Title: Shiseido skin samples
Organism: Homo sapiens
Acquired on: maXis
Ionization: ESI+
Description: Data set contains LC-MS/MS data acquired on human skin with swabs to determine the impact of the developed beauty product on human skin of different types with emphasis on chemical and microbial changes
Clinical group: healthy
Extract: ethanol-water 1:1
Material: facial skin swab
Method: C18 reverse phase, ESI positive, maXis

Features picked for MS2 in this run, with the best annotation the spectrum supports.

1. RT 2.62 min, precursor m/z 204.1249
86.0961 <18> [C5H12N+]  86.9540 <2>  132.1071 <7>  132.1268 <5>  158.1176 <100> [C8H16NO2+ (CH2O2 lost)]  159.1197 <3>  168.9256 <5>  183.0807 <11>
184.8949 <5>  186.1113 <22> [C9H16NO3+ (H2O lost)]  186.9610 <3>  204.1234 <52> [precursor]
Result: Ion formula C9H18NO4+; adduct and structure open.

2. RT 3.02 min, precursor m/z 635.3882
89.0597 <8> [C4H9O2+]  133.0869 <37> [C6H13O3+]  175.0966 <3> [C8H15O4+]  177.1126 <25> [C8H17O4+]  178.1138 <3>  221.1387 <9> [C10H21O5+]  265.1682 <3>  283.1772 <4> [C12H27O7+]
327.1992 <5>  353.2187 <4> [C16H33O8+]  397.2473 <3> [C18H37O9+]  547.3333 <3> [C24H51O13+ (C4H8O2 lost)]  591.3567 <3> [C26H55O14+ (C2H4O lost)]  635.3850 <100> [precursor]
Result: Ion formula C28H59O15+; adduct and structure open.

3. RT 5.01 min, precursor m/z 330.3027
94.0647 <6> [C6H8N+]  111.1161 <9> [C8H15+]  181.1604 <7> [C12H21O+]  211.2104 <7>  248.9787 <6>  264.2731 <17>  274.2539 <6>  277.2502 <9> [C19H33O+ (2 H2O + NH3 lost)]
292.2603 <12>  294.2787 <100> [C19H36NO+ (2 H2O lost)]  294.9193 <6>  295.2883 <13>  312.2838 <35>  313.2896 <9>
Result: Likely formula C19H39NO3 ([M+H]+, ion C19H40NO3+).

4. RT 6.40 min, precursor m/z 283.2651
97.0998 <18> [C7H13+]  107.0842 <13> [C8H11+]  121.1019 <17> [C9H13+]  125.0966 <11> [C8H13O+]  143.1080 <14> [C8H15O2+]  157.1221 <21> [C9H17O2+]  163.1508 <13>  167.1433 <17> [C11H19O+]
177.1621 <16>  213.1848 <16> [C13H25O2+ (C5H10 lost)]  227.2009 <17> [C14H27O2+ (C4H8 lost)]  247.2426 <35> [C18H31+ (2 H2O lost)]  265.2523 <100> [C18H33O+ (H2O lost)]  266.2586 <15>
Result: [M+H]+ of FA 18:1, C18H34O2.

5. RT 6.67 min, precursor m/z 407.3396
85.1027 <6> [C6H13+]  89.0607 <34>  113.1316 <8> [C8H17+]  117.0901 <5> [C6H13O2+]  133.0867 <75>  169.1934 <6> [C12H25+]  177.1116 <15>  195.1249 <5> [C8H19O5+]
221.1387 <10>  239.1516 <43> [C10H23O6+]  257.2481 <11>  301.2744 <7>  302.2915 <6>  407.3366 <100> [precursor]
Result: Formula C22H46O6, ion [M+H]+. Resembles Laureth-5 (CCCCCCCCCCCCOCCOCCOCCOCCOCCO) but not peak for peak; possibly an isomer. Branching and double-bond position are not determined by this spectrum.

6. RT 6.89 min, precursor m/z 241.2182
83.0884 <11>  109.1029 <17> [C8H13+]  111.1170 <23> [C8H15+]  121.0998 <16> [C9H13+]  125.1331 <9> [C9H17+]  143.1082 <11> [C8H15O2+ (C7H14 lost)]  149.1307 <9>  153.1288 <19> [C10H17O+ (C5H12O lost)]
157.1210 <10> [C9H17O2+ (C6H12 lost)]  196.1226 <10>  205.1956 <78> [C15H25+ (2 H2O lost)]  223.2073 <100> [C15H27O+ (H2O lost)]  224.2138 <16>  241.2197 <49>
Result: Likely formula C15H28O2 ([M+H]+, ion C15H29O2+).
